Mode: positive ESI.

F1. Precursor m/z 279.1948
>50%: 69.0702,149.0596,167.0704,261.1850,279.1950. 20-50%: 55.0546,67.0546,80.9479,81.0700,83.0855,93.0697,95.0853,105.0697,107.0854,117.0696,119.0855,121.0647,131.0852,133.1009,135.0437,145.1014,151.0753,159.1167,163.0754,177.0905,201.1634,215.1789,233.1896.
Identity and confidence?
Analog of Muronic acid (C=C1C(=O)OC(CCCCCCCCCCCCCC(C)=O)C1C(=O)O); mass difference -88.0524, -C4H8O2. Formula C17H26O3, [M+H]+. The link is tentative. Eluted at 10.5 min.
Annotated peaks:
  m/z 279.1950 C17H27O3+ (precursor)
  m/z 261.1850 C17H25O2+
  m/z 233.1896 C16H25O+
  m/z 215.1789 C16H23+
  m/z 163.0754 C10H11O2+
  m/z 159.1167 C12H15+
  m/z 151.0753 C9H11O2+
  m/z 149.0596 C9H9O2+
  m/z 145.1014 C11H13+
  m/z 135.0437 C8H7O2+
  m/z 133.1009 C10H13+
  m/z 131.0852 C10H11+
  m/z 121.0647 C8H9O+
  m/z 119.0855 C9H11+
  m/z 117.0696 C9H9+
  m/z 107.0854 C8H11+
  m/z 105.0697 C8H9+
  m/z 95.0853 C7H11+
  m/z 93.0697 C7H9+
  m/z 83.0855 C6H11+
  m/z 81.0700 C6H9+
  m/z 69.0702 C5H9+
  m/z 67.0546 C5H7+
  m/z 55.0546 C4H7+

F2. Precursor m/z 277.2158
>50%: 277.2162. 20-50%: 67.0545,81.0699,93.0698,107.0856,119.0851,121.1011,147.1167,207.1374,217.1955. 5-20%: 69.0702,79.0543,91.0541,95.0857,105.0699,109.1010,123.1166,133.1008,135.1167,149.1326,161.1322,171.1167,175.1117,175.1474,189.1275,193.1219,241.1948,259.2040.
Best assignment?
The ion is C18H29O2+. Likely class: Fatty Acyls. (p = 1.00). Eluted at 10.6 min.
Annotated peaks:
  m/z 277.2162 C18H29O2+ (precursor)
  m/z 241.1948 C18H25+
  m/z 217.1955 C16H25+
  m/z 207.1374 C13H19O2+
  m/z 193.1219 C12H17O2+
  m/z 189.1275 C13H17O+
  m/z 175.1474 C13H19+
  m/z 175.1117 C12H15O+
  m/z 161.1322 C12H17+
  m/z 149.1326 C11H17+
  m/z 147.1167 C11H15+
  m/z 135.1167 C10H15+
  m/z 133.1008 C10H13+
  m/z 123.1166 C9H15+
  m/z 121.1011 C9H13+
  m/z 119.0851 C9H11+
  m/z 109.1010 C8H13+
  m/z 107.0856 C8H11+
  m/z 105.0699 C8H9+
  m/z 95.0857 C7H11+
  m/z 93.0698 C7H9+
  m/z 91.0541 C7H7+
  m/z 81.0699 C6H9+
  m/z 79.0543 C6H7+
  m/z 69.0702 C5H9+
  m/z 67.0545 C5H7+

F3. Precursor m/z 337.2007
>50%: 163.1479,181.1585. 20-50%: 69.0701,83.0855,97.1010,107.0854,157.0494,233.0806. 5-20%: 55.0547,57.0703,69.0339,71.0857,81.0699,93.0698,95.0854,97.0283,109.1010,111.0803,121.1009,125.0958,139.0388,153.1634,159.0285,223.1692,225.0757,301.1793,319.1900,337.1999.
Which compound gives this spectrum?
The ion is C19H29O5+. (p = 0.93). Eluted at 10.7 min.
Annotated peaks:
  m/z 337.1999 C19H29O5+ (precursor)
  m/z 319.1900 C19H27O4+
  m/z 301.1793 C19H25O3+
  m/z 225.0757 C11H13O5+
  m/z 223.1692 C14H23O2+
  m/z 181.1585 C12H21O+
  m/z 163.1479 C12H19+
  m/z 159.0285 C6H7O5+
  m/z 157.0494 C7H9O4+
  m/z 153.1634 C11H21+
  m/z 139.0388 C7H7O3+
  m/z 125.0958 C8H13O+
  m/z 121.1009 C9H13+
  m/z 111.0803 C7H11O+
  m/z 109.1010 C8H13+
  m/z 107.0854 C8H11+
  m/z 97.1010 C7H13+
  m/z 97.0283 C5H5O2+
  m/z 95.0854 C7H11+
  m/z 93.0698 C7H9+
  m/z 83.0855 C6H11+
  m/z 81.0699 C6H9+
  m/z 71.0857 C5H11+
  m/z 69.0701 C5H9+
  m/z 69.0339 C4H5O+
  m/z 57.0703 C4H9+
  m/z 55.0547 C4H7+

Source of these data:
Mass spectrometer: Q Exactive
Sample: method: ddMS2 without in-source fragmentation; run type: standard; material: NIH natural products library pooled plates 8, 10, 18, 20, 28
Data set: IIN - Benchmarking dataset - NIH Natural Products - Dilutions and in-source fragmentation experiments
Keywords: Benchmarking
MassIVE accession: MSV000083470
